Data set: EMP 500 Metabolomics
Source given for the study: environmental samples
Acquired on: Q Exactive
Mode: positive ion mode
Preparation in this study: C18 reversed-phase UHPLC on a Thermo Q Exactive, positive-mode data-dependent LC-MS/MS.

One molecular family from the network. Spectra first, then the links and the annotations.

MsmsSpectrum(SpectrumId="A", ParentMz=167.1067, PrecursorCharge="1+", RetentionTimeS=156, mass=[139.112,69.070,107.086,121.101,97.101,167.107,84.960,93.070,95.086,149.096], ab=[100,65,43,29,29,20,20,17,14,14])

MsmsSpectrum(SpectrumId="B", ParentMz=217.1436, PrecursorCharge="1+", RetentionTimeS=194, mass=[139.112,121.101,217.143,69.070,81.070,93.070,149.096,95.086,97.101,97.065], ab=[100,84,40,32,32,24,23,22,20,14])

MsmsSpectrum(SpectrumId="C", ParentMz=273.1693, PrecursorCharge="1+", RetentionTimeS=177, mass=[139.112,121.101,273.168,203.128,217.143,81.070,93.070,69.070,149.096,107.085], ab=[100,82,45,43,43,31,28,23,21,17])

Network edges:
B to C: +56.026, +C3H4O
A to B: +50.037, +CH6O2

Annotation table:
B: Neutral formula C11H20O4 ([M+H]+); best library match 10-Methoxy-10-oxodecanoic acid, SMILES COC(=O)CCCCCCCCC(=O)O.
C: Likely formula C14H24O5 ([M+H]+, ion C14H25O5+). (p = 0.80)
A: Ion formula C10H15O2+; adduct and structure open.
